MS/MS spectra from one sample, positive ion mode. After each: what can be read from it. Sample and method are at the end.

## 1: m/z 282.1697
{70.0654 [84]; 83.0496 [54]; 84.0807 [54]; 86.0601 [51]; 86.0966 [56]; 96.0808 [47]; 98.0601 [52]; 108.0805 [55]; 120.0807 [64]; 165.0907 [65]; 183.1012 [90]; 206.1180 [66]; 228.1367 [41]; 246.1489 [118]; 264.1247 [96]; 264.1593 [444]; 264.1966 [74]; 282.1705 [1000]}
C15H24NO4+; most likely C15H23NO4 as [M+H]+. No structure assigned. Eluted at 1.2 min.
Peak assignments: 282.1705 C15H24NO4+ (precursor); 264.1593 C15H22NO3+ loss of H2O; 246.1489 C15H20NO2+ loss of 2 H2O; 206.1180 C12H16NO2+ loss of C3H8O2; 183.1012 C10H15O3+ loss of C5H9NO; 165.0907 C10H13O2+; 120.0807 C8H10N+; 108.0805 C7H10N+; 98.0601 C5H8NO+; 96.0808 C6H10N+; 86.0966 C5H12N+; 86.0601 C4H8NO+; 84.0807 C5H10N+; 83.0496 C5H7O+; 70.0654 C4H8N+
Ranked candidates for C15H23NO4 [M+H]+: 0.07 ethyl 4-[bis(2-hydroxypropyl)amino]benzoate, CCOC(=O)c1ccc(N(CC(C)O)CC(C)O)cc1; 0.05 11-azaartemisinin, CC1CCC2C(C)C(O)=NC3OC4(C)CCC1C32OO4; 0.88 none of these

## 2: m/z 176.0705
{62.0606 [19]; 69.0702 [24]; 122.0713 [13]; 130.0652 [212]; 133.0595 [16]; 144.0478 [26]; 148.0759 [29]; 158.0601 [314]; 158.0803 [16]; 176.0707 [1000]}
C10H10NO2+; most likely C10H9NO2 as [M+H]+. No structure assigned. Eluted at 1.2 min.
Peak assignments: 176.0707 C10H10NO2+ (precursor); 158.0601 C10H8NO+ loss of H2O; 148.0759 C9H10NO+ loss of CO; 130.0652 C9H8N+ loss of CH2O2

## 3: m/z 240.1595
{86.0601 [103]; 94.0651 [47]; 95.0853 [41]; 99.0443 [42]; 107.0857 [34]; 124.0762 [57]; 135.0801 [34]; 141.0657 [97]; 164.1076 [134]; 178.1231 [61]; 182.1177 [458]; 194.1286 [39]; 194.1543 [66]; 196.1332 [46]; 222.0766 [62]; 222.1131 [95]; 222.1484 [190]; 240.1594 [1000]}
C13H22NO3+; most likely C13H21NO3 as [M+H]+. No structure assigned. Eluted at 1.2 min.
Peak assignments: 240.1594 C13H22NO3+ (precursor); 222.1484 C13H20NO2+ loss of H2O; 196.1332 C11H18NO2+ loss of C2H4O; 194.1543 C12H20NO+ loss of CH2O2; 182.1177 C10H16NO2+ loss of C3H6O; 178.1231 C11H16NO+ loss of C2H6O2; 164.1076 C10H14NO+ loss of C3H8O2; 135.0801 C9H11O+; 124.0762 C7H10NO+; 107.0857 C8H11+; 99.0443 C5H7O2+; 95.0853 C7H11+; 94.0651 C6H8N+; 86.0601 C4H8NO+
Ranked candidates for C13H21NO3 [M+H]+: 0.09 CC(NC(C)CO)=C1C(=O)CC(C)(C)CC1=O; 0.08 CC(=NCCCO)C1=C(O)CC(C)(C)CC1=O; 0.05 CC(=NCC(C)O)C1=C(O)CC(C)(C)CC1=O; 0.78 none of these

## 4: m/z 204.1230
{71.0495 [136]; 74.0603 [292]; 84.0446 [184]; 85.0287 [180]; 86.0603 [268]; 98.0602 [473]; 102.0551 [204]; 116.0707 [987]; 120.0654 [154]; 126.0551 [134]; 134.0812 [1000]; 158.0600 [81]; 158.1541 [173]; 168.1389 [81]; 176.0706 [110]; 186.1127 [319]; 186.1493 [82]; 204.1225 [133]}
Composition C9H18NO4+; not identified further. Eluted at 1.3 min.
Peak assignments: 204.1225 C9H18NO4+ (precursor); 186.1127 C9H16NO3+ loss of H2O; 134.0812 C5H12NO3+ loss of C4H6O; 126.0551 C6H8NO2+ loss of C3H10O2; 120.0654 C4H10NO3+ loss of C5H8O; 116.0707 C5H10NO2+ loss of C4H8O2; 102.0551 C4H8NO2+; 98.0602 C5H8NO+; 86.0603 C4H8NO+; 85.0287 C4H5O2+; 84.0446 C4H6NO+; 74.0603 C3H8NO+; 71.0495 C4H7O+

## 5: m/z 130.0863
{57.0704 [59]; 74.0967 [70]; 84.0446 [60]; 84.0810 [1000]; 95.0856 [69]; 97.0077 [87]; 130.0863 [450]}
C6H11NO2, seen as [M+H]+. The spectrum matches Pipecolic acid, O=C(O)C1CCCCN1 (MSI level 2). The isomer cycloleucine (NC1(C(=O)O)CCCC1) fits about as well. (Organic acids and derivatives / Carboxylic acids and derivatives). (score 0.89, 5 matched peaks). Eluted at 1.4 min.
Peak assignments: 130.0863 C6H12NO2+ (precursor); 84.0810 C5H10N+ loss of CH2O2; 84.0446 C4H6NO+ loss of C2H6O; 74.0967 C4H12N+ loss of C2O2; 57.0704 C4H9+ loss of C2H3NO2

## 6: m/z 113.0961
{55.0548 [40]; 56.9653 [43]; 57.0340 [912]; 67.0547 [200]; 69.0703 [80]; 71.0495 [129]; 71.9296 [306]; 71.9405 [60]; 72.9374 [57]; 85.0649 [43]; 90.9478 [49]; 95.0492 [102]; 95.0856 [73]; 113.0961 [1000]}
C7H13O+; most likely C7H12O as [M+H]+. No structure assigned. Eluted at 1.4 min.
Peak assignments: 113.0961 C7H13O+ (precursor); 95.0856 C7H11+ loss of H2O; 85.0649 C5H9O+ loss of C2H4; 71.0495 C4H7O+ loss of C3H6; 69.0703 C5H9+ loss of C2H4O; 67.0547 C5H7+ loss of C2H6O; 57.0340 C3H5O+ loss of C4H8; 55.0548 C4H7+ loss of C3H6O
Ranked candidates for C7H12O [M+H]+: 0.18 3-Hepten-2-one, CCCC=CC(C)=O; 0.18 2-methylcyclohexanone, CC1CCCCC1=O; 0.07 4-Methyl-1-hexen-3-one, C=CC(=O)C(C)CC; 0.57 none of these

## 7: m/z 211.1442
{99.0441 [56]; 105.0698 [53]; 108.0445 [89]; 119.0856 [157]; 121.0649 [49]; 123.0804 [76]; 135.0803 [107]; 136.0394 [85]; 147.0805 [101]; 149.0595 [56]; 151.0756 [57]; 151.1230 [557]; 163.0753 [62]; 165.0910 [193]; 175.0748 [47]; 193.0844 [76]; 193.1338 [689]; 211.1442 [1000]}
C11H19N2O2+; most likely C11H18N2O2 as [M+H]+. No structure assigned. Eluted at 1.4 min.
Peak assignments: 211.1442 C11H19N2O2+ (precursor); 193.1338 C11H17N2O+ loss of H2O; 165.0910 C10H13O2+ loss of CH6N2; 151.1230 C9H15N2+ loss of C2H4O2; 151.0756 C9H11O2+ loss of C2H8N2; 147.0805 C10H11O+ loss of CH8N2O; 135.0803 C9H11O+ loss of C2H8N2O; 123.0804 C8H11O+ loss of C3H8N2O; 121.0649 C8H9O+ loss of C3H10N2O; 119.0856 C9H11+ loss of C2H8N2O2; 108.0445 C6H6NO+; 105.0698 C8H9+; 99.0441 C5H7O2+

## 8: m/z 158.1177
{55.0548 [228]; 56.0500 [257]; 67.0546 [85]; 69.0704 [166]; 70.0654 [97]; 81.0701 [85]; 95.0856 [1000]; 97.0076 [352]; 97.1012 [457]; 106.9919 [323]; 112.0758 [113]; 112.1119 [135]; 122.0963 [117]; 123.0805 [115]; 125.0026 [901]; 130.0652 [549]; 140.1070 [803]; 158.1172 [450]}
Composition C8H16NO2+; not identified further. Eluted at 1.4 min.
Peak assignments: 158.1172 C8H16NO2+ (precursor); 140.1070 C8H14NO+ loss of H2O; 123.0805 C8H11O+ loss of H2O + NH3; 122.0963 C8H12N+ loss of 2 H2O; 112.1119 C7H14N+ loss of CH2O2; 112.0758 C6H10NO+ loss of C2H6O; 97.1012 C7H13+ loss of CH3NO2; 95.0856 C7H11+ loss of CH5NO2; 81.0701 C6H9+ loss of C2H7NO2; 70.0654 C4H8N+ loss of C4H8O2; 69.0704 C5H9+ loss of C3H7NO2; 67.0546 C5H7+ loss of C3H9NO2; 56.0500 C3H6N+; 55.0548 C4H7+

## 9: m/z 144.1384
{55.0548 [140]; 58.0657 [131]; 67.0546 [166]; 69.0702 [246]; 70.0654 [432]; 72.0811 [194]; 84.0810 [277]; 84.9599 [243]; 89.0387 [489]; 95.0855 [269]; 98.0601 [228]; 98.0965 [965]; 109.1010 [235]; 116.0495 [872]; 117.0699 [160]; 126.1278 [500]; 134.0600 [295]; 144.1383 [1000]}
Composition C8H18NO+; not identified further. Eluted at 1.5 min.
Peak assignments: 144.1383 C8H18NO+ (precursor); 126.1278 C8H16N+ loss of H2O; 109.1010 C8H13+ loss of H2O + NH3; 98.0965 C6H12N+ loss of C2H6O; 95.0855 C7H11+ loss of CH7NO; 84.0810 C5H10N+ loss of C3H8O; 72.0811 C4H10N+ loss of C4H8O; 70.0654 C4H8N+ loss of C4H10O; 69.0702 C5H9+ loss of C3H9NO; 67.0546 C5H7+ loss of C3H11NO; 58.0657 C3H8N+ loss of C5H10O; 55.0548 C4H7+ loss of C4H11NO

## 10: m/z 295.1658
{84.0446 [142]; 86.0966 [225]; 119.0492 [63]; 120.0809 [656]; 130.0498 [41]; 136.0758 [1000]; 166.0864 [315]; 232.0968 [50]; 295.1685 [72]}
Formula C15H22N2O4, ion [M+H]+. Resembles H-Tyr-Leu-OH (CC(C)CC(NC(=O)C(N)Cc1ccc(O)cc1)C(=O)O) but not peak for peak; possibly an isomer. (Organic acids and derivatives > Carboxylic acids and derivatives). Eluted at 1.5 min.
Peak assignments: 295.1685 C15H23N2O4+ (precursor); 166.0864 C9H12NO2+; 136.0758 C8H10NO+; 120.0809 C8H10N+; 119.0492 C8H7O+; 86.0966 C5H12N+; 84.0446 C4H6NO+

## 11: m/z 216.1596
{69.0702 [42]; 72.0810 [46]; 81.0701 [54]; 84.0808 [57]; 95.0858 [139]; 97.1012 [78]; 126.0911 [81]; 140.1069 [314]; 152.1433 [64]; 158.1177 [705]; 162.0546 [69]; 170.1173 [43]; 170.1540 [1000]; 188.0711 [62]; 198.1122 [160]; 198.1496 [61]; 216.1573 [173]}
C11H22NO3+; most likely C11H21NO3 as [M+H]+. No structure assigned. Eluted at 1.5 min.
Peak assignments: 216.1573 C11H22NO3+ (precursor); 198.1496 C11H20NO2+ loss of H2O; 170.1540 C10H20NO+ loss of CH2O2; 170.1173 C9H16NO2+ loss of C2H6O; 158.1177 C8H16NO2+ loss of C3H6O; 152.1433 C10H18N+ loss of CH2O2 + H2O; 140.1069 C8H14NO+ loss of C3H8O2; 126.0911 C7H12NO+ loss of C4H10O2; 97.1012 C7H13+; 95.0858 C7H11+; 84.0808 C5H10N+; 81.0701 C6H9+; 72.0810 C4H10N+; 69.0702 C5H9+
Ranked candidates for C11H21NO3 [M+H]+: 0.39 CCC(C)C(NC(C)CC(C)=O)C(=O)O; 0.26 CC(=O)CC(C)NC(CC(C)C)C(=O)O; 0.15 CC(=O)CC(C)NCCCCCC(=O)O; 0.20 none of these

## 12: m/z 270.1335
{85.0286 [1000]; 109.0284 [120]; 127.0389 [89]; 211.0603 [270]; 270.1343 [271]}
Composition C13H20NO5+; not identified further. Eluted at 1.6 min.
Peak assignments: 270.1343 C13H20NO5+ (precursor); 211.0603 C10H11O5+ loss of C3H9N; 127.0389 C6H7O3+; 109.0284 C6H5O2+; 85.0286 C4H5O2+

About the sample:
Source given for the study: environmental samples
Instrument: Q Exactive
Method: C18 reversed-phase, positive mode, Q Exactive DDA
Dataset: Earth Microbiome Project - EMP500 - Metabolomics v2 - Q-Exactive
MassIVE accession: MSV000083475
